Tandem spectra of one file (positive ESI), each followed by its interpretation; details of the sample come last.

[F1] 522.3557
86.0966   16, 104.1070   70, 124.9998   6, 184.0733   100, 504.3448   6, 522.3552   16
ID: Level 3: LPC 18:1 | C26H52NO7P | [M+H]+. Double-bond position and branching are not determined. Retention time: 5.2 min.
Peaks: 86.0966: C5H12N+; 104.1070: C5H14NO+; 124.9998: C2H6O4P+; 184.0733: C5H15NO4P+; 504.3448: C26H51NO6P+; 522.3552: precursor

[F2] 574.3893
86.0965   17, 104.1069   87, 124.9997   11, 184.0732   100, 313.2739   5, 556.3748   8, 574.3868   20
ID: Fragments are those of a lysophosphatidylcholine. Mass fits LPC 22:3, C30H56NO7P, as [M+H]+. Retention time: 5.5 min.
Peaks: 86.0965: C5H12N+; 104.1069: C5H14NO+; 124.9997: C2H6O4P+; 184.0732: C5H15NO4P+; 313.2739: C19H37O3+; 556.3748: C30H55NO6P+; 574.3868: precursor

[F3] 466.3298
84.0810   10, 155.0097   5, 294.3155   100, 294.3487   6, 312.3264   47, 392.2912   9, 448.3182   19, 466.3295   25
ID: Ion C23H49NO6P+, likely [M+H]+ of C23H48NO6P; structure open. Class: Glycerophospholipids. Retention time: 5.6 min.
Peaks: 84.0810: C5H10N+; 155.0097: C3H8O5P+; 294.3155: C20H40N+; 312.3264: C20H42NO+; 392.2912: C20H43NO4P+; 448.3182: C23H47NO5P+; 466.3295: precursor

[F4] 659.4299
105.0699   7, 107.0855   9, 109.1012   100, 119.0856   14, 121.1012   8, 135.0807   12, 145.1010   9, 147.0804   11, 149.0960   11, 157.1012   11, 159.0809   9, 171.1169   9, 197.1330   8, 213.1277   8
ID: Fucoxanthin, C42H58O6, [M+H]+, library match (level 2). SMILES CC(=CC=CC(C)=CC=CC=C(C)C=CC=C(C)C=C=C1C(C)(C)CC(OC(C)=O)CC1(C)O)C(=O)CC12OC1(C)CC(O)CC2(C)C A positional isomer or stereoisomer could give the same spectrum. Retention time: 6.9 min.
Peaks: 105.0699: C8H9+; 107.0855: C8H11+; 109.1012: C8H13+; 119.0856: C9H11+; 121.1012: C9H13+; 135.0807: C9H11O+; 145.1010: C11H13+; 147.0804: C10H11O+; 149.0960: C10H13O+; 157.1012: C12H13+; 159.0809: C11H11O+; 171.1169: C13H15+; 197.1330: C15H17+; 213.1277: C15H17O+

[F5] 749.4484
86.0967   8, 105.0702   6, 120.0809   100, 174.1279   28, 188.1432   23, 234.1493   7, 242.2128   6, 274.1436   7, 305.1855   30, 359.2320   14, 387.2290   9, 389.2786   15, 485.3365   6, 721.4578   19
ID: Ion C42H61N4O8+, likely [M+H]+ of C42H60N4O8; structure open. Class: Peptidomimetics. Retention time: 7.1 min.
Peaks: 86.0967: C5H12N+; 105.0702: C8H9+; 120.0809: C8H10N+; 174.1279: C12H16N+; 188.1432: C13H18N+; 234.1493: C14H20NO2+; 274.1436: C16H20NO3+; 305.1855: C17H25N2O3+; 359.2320: C21H31N2O3+; 387.2290: C22H31N2O4+; 389.2786: C23H37N2O3+; 485.3365: C29H45N2O4+

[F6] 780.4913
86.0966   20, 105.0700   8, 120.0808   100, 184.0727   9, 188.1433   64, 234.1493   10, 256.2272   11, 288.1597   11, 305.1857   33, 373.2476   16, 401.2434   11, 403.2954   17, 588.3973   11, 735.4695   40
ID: Ion C43H66N5O8+, likely [M+NH4]+ of C43H62N4O8; structure open. Class: Peptidomimetics. Retention time: 7.5 min.
Peaks: 86.0966: C5H12N+; 105.0700: C8H9+; 120.0808: C8H10N+; 188.1433: C13H18N+; 234.1493: C14H20NO2+; 256.2272: C15H30NO2+; 288.1597: C17H22NO3+; 305.1857: C17H25N2O3+; 373.2476: C22H33N2O3+; 401.2434: C23H33N2O4+; 403.2954: C24H39N2O3+; 735.4695: C42H63N4O7+

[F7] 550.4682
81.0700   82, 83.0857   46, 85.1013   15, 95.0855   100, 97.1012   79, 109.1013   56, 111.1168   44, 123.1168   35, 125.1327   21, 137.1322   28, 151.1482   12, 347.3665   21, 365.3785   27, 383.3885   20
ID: Ion C30H64NO7+, likely [M+NH4]+ of C30H60O7; structure open. Retention time: 8.5 min.
Peaks: 81.0700: C6H9+; 83.0857: C6H11+; 85.1013: C6H13+; 95.0855: C7H11+; 97.1012: C7H13+; 109.1013: C8H13+; 111.1168: C8H15+; 123.1168: C9H15+; 125.1327: C9H17+; 137.1322: C10H17+; 151.1482: C11H19+; 383.3885: C25H51O2+

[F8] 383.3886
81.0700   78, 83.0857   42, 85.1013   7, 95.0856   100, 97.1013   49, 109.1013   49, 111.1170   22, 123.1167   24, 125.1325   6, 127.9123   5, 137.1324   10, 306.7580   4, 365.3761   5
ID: The ion is C25H51O2+. Retention time: 8.5 min.
Peaks: 81.0700: C6H9+; 83.0857: C6H11+; 85.1013: C6H13+; 95.0856: C7H11+; 97.1013: C7H13+; 109.1013: C8H13+; 111.1170: C8H15+; 123.1167: C9H15+; 125.1325: C9H17+; 137.1324: C10H17+; 365.3761: C25H49O+

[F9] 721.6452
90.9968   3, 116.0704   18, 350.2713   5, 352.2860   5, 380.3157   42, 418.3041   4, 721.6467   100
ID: Formula only (level 4): ion C44H85N2O5+; adduct uncertain. Retention time: 8.6 min.
Peaks: 116.0704: C5H10NO2+; 350.2713: C24H34N2+•; 352.2860: C21H38NO3+; 380.3157: C23H42NO3+; 721.6467: precursor

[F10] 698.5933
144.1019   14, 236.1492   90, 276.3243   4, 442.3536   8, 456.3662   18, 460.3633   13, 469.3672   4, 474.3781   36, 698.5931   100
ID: Level 3: DGTS 31:0 | C41H79NO7 | [M+H]+. Sum composition; the individual chains are not resolved. Retention time: 9.2 min.
Peaks: 144.1019: C7H14NO2+; 236.1492: C10H22NO5+; 442.3536: C25H48NO5+; 456.3662: C26H50NO5+; 460.3633: C25H50NO6+; 474.3781: C26H52NO6+; 698.5931: precursor

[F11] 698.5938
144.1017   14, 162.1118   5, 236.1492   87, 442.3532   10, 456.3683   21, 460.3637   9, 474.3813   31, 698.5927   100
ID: Lipid: DGTS 31:0 (C41H79NO7, [M+H]+). Sum composition; the individual chains are not resolved. Retention time: 9.3 min.
Peaks: 144.1017: C7H14NO2+; 162.1118: C7H16NO3+; 236.1492: C10H22NO5+; 442.3532: C25H48NO5+; 456.3683: C26H50NO5+; 460.3637: C25H50NO6+; 698.5927: precursor

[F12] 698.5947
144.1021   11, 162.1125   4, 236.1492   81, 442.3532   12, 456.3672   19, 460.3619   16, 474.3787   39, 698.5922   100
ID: Fragments are those of a DGTS or DGTA betaine lipid. Mass fits DGTS 31:0, C41H79NO7, as [M+H]+. Only the total of carbons and double bonds is known. Retention time: 9.4 min.
Peaks: 144.1021: C7H14NO2+; 162.1125: C7H16NO3+; 236.1492: C10H22NO5+; 442.3532: C25H48NO5+; 456.3672: C26H50NO5+; 460.3619: C25H50NO6+; 474.3787: C26H52NO6+; 698.5922: precursor

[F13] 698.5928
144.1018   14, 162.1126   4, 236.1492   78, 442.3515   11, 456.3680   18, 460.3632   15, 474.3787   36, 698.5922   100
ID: DGTS or DGTA betaine lipid; DGTS 31:0; C41H79NO7; [M+H]+. Sum composition; the individual chains are not resolved. Retention time: 9.5 min.
Peaks: 144.1018: C7H14NO2+; 162.1126: C7H16NO3+; 236.1492: C10H22NO5+; 442.3515: C25H48NO5+; 456.3680: C26H50NO5+; 460.3632: C25H50NO6+; 474.3787: C26H52NO6+; 698.5922: precursor

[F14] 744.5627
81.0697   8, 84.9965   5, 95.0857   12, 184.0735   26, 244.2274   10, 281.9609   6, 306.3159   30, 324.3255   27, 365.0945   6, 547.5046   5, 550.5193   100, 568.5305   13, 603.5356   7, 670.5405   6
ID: The ion is C41H78NO10+. Class: Sphingolipids. Retention time: 9.6 min.
Peaks: 81.0697: C6H9+; 95.0857: C7H11+; 184.0735: C9H12O4+•; 244.2274: C14H30NO2+; 306.3159: C21H40N+; 324.3255: C21H42NO+; 550.5193: C35H68NO3+; 568.5305: C35H70NO4+; 603.5356: C39H71O4+

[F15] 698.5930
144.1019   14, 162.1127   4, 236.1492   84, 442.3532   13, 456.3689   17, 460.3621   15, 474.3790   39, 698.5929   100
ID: [M+H]+ of DGTS 31:0, C41H79NO7 (rule-based lipid annotation). Retention time: 9.6 min.
Peaks: 144.1019: C7H14NO2+; 162.1127: C7H16NO3+; 236.1492: C10H22NO5+; 442.3532: C25H48NO5+; 456.3689: C26H50NO5+; 460.3621: C25H50NO6+; 474.3790: C26H52NO6+; 698.5929: precursor

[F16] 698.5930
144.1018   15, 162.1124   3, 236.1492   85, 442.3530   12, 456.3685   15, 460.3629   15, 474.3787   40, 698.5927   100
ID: [M+H]+ of DGTS 31:0, C41H79NO7 (rule-based lipid annotation). Retention time: 9.7 min.
Peaks: 144.1018: C7H14NO2+; 162.1124: C7H16NO3+; 236.1492: C10H22NO5+; 442.3530: C25H48NO5+; 456.3685: C26H50NO5+; 460.3629: C25H50NO6+; 474.3787: C26H52NO6+; 698.5927: precursor

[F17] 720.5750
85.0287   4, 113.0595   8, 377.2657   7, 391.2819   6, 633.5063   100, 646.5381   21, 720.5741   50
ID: Ion formula probably C41H79NNaO7+. Retention time: 9.7 min.
Peaks: 85.0287: C4H5O2+; 113.0595: C6H9O2+; 377.2657: C21H38NaO4+; 391.2819: C22H40NaO4+; 720.5741: precursor

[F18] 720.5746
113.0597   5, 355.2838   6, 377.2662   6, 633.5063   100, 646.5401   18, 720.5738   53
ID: Ion formula probably C41H79NNaO7+. Retention time: 9.8 min.
Peaks: 113.0597: C6H9O2+; 355.2838: C21H39O4+; 377.2662: C21H38NaO4+; 720.5738: precursor

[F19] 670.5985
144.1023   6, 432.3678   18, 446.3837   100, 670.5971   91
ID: Ion formula probably C40H80NO6+. Retention time: 9.8 min.
Peaks: 144.1023: C7H14NO2+; 432.3678: C24H50NO5+; 446.3837: C25H52NO5+; 670.5971: precursor

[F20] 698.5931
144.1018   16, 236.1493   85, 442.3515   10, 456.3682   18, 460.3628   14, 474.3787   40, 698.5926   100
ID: Level 3: DGTS 31:0 | C41H79NO7 | [M+H]+. Only the total of carbons and double bonds is known. Retention time: 9.9 min.
Peaks: 144.1018: C7H14NO2+; 236.1493: C10H22NO5+; 442.3515: C25H48NO5+; 456.3682: C26H50NO5+; 460.3628: C25H50NO6+; 474.3787: C26H52NO6+; 698.5926: precursor

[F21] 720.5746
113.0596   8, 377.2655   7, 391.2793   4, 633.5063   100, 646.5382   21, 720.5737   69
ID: Ion formula probably C41H79NNaO7+. Retention time: 9.9 min.
Peaks: 113.0596: C6H9O2+; 377.2655: C21H38NaO4+; 720.5737: precursor

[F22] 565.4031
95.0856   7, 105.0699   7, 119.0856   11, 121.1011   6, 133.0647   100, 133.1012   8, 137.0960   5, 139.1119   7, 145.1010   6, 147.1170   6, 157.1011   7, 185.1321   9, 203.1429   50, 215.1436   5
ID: Canthaxanthin (Euglenanone), C40H52O2, [M+H]+, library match (level 2). SMILES CC(C=CC=C(C)C=CC1=C(C)C(=O)CCC1(C)C)=CC=CC=C(C)C=CC=C(C)C=CC1=C(C)C(=O)CCC1(C)C A positional isomer or stereoisomer could give the same spectrum. Retention time: 9.9 min.
Peaks: 95.0856: C7H11+; 105.0699: C8H9+; 119.0856: C9H11+; 121.1011: C9H13+; 133.0647: C9H9O+; 133.1012: C10H13+; 137.0960: C9H13O+; 139.1119: C9H15O+; 145.1010: C11H13+; 147.1170: C11H15+; 157.1011: C12H13+; 185.1321: C14H17+; 203.1429: C14H19O+; 215.1436: C15H19O+

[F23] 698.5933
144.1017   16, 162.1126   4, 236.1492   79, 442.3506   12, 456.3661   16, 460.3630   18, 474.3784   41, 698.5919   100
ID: Level 3: DGTS 31:0 | C41H79NO7 | [M+H]+. Retention time: 10.0 min.
Peaks: 144.1017: C7H14NO2+; 162.1126: C7H16NO3+; 236.1492: C10H22NO5+; 442.3506: C25H48NO5+; 456.3661: C26H50NO5+; 460.3630: C25H50NO6+; 474.3784: C26H52NO6+; 698.5919: precursor

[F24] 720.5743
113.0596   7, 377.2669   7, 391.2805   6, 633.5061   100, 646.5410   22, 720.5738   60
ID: Ion formula probably C41H79NNaO7+. Retention time: 10.0 min.
Peaks: 113.0596: C6H9O2+; 391.2805: C22H40NaO4+; 720.5738: precursor

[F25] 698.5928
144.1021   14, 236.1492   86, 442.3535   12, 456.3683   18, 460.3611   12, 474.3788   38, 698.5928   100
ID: Lipid: DGTS 31:0 (C41H79NO7, [M+H]+). Retention time: 10.0 min.
Peaks: 144.1021: C7H14NO2+; 236.1492: C10H22NO5+; 442.3535: C25H48NO5+; 456.3683: C26H50NO5+; 460.3611: C25H50NO6+; 474.3788: C26H52NO6+; 698.5928: precursor

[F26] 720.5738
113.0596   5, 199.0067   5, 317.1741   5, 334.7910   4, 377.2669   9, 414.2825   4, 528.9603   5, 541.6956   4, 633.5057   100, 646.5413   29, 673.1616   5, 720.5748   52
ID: Ion formula probably C41H79NNaO7+. Retention time: 10.1 min.
Peaks: 113.0596: C6H9O2+; 317.1741: C19H25O4+; 414.2825: C20H41NNaO6+; 633.5057: C37H70NaO6+; 720.5748: precursor

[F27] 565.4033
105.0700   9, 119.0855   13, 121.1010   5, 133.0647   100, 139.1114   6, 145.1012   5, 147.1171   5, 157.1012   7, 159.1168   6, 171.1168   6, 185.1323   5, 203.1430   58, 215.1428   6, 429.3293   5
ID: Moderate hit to Canthaxanthin (Euglenanone), CC(C=CC=C(C)C=CC1=C(C)C(=O)CCC1(C)C)=CC=CC=C(C)C=CC=C(C)C=CC1=C(C)C(=O)CCC1(C)C; C40H52O2 as [M+H]+. The formula is firmer than the structure. Compound class: Prenol lipids. Retention time: 10.1 min.
Peaks: 119.0855: C9H11+; 133.0647: C9H9O+; 139.1114: C9H15O+; 145.1012: C11H13+; 157.1012: C12H13+; 159.1168: C12H15+; 171.1168: C13H15+; 185.1323: C14H17+; 203.1430: C14H19O+; 215.1428: C15H19O+

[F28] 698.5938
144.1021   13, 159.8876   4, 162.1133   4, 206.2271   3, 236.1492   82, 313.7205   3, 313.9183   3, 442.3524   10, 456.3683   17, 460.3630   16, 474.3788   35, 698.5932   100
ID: Lipid: DGTS 31:0 (C41H79NO7, [M+H]+). Only the total of carbons and double bonds is known. Retention time: 10.1 min.
Peaks: 144.1021: C7H14NO2+; 162.1133: C7H16NO3+; 236.1492: C10H22NO5+; 442.3524: C25H48NO5+; 456.3683: C26H50NO5+; 460.3630: C25H50NO6+; 474.3788: C26H52NO6+; 698.5932: precursor

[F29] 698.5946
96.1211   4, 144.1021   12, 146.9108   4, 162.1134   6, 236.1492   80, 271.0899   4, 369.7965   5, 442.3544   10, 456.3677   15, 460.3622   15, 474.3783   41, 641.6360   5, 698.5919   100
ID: Lipid: DGTS 31:0 (C41H79NO7, [M+H]+). Retention time: 10.2 min.
Peaks: 144.1021: C7H14NO2+; 162.1134: C7H16NO3+; 236.1492: C10H22NO5+; 442.3544: C25H48NO5+; 456.3677: C26H50NO5+; 460.3622: C25H50NO6+; 474.3783: C26H52NO6+; 698.5919: precursor

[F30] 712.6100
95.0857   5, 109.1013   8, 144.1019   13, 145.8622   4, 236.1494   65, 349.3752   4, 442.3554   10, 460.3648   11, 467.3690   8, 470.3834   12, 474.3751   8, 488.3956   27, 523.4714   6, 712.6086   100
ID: DGTS or DGTA betaine lipid; DGTS 32:0; C42H81NO7; [M+H]+. Only the total of carbons and double bonds is known. Retention time: 10.5 min.
Peaks: 95.0857: C7H11+; 109.1013: C8H13+; 144.1019: C7H14NO2+; 236.1494: C10H22NO5+; 460.3648: C25H50NO6+; 470.3834: C27H52NO5+; 488.3956: C27H54NO6+; 523.4714: C33H63O4+; 712.6086: precursor

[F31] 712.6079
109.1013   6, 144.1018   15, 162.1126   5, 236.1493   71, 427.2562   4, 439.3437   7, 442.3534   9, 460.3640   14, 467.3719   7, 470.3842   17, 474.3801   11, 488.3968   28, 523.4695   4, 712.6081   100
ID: [M+H]+ of DGTS 32:0, C42H81NO7 (rule-based lipid annotation). Only the total of carbons and double bonds is known. Retention time: 10.6 min.
Peaks: 109.1013: C8H13+; 144.1018: C7H14NO2+; 162.1126: C7H16NO3+; 236.1493: C10H22NO5+; 439.3437: C26H47O5+; 442.3534: C25H48NO5+; 460.3640: C25H50NO6+; 467.3719: C28H51O5+; 470.3842: C27H52NO5+; 474.3801: C26H52NO6+; 488.3968: C27H54NO6+; 523.4695: C33H63O4+; 712.6081: precursor

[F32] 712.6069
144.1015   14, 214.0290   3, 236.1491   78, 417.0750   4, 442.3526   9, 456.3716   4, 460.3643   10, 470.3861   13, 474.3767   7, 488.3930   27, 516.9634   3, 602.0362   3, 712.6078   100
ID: [M+H]+ of DGTS 32:0, C42H81NO7 (rule-based lipid annotation). Sum composition; the individual chains are not resolved. Retention time: 10.7 min.
Peaks: 144.1015: C7H14NO2+; 236.1491: C10H22NO5+; 442.3526: C25H48NO5+; 460.3643: C25H50NO6+; 470.3861: C27H52NO5+; 474.3767: C26H52NO6+; 488.3930: C27H54NO6+; 712.6078: precursor

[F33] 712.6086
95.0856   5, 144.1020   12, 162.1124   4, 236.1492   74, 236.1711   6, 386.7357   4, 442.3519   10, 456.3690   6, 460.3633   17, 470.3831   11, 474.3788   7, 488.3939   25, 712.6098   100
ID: [M+H]+ of DGTS 32:0, C42H81NO7 (rule-based lipid annotation). Retention time: 10.8 min.
Peaks: 95.0856: C7H11+; 144.1020: C7H14NO2+; 162.1124: C7H16NO3+; 236.1492: C10H22NO5+; 442.3519: C25H48NO5+; 456.3690: C26H50NO5+; 460.3633: C25H50NO6+; 470.3831: C27H52NO5+; 474.3788: C26H52NO6+; 488.3939: C27H54NO6+; 712.6098: precursor

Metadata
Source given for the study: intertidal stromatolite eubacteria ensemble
Mass spectrometer: Q Exactive
Preparation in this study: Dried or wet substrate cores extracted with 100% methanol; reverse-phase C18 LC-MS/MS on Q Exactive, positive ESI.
Sample metadata: setting: Middle of pool; time: day 1; extract: methanol (100%); core depth: top; material: stromatolite substrate core; method: C18 reverse phase, positive ESI, Q Exactive
Data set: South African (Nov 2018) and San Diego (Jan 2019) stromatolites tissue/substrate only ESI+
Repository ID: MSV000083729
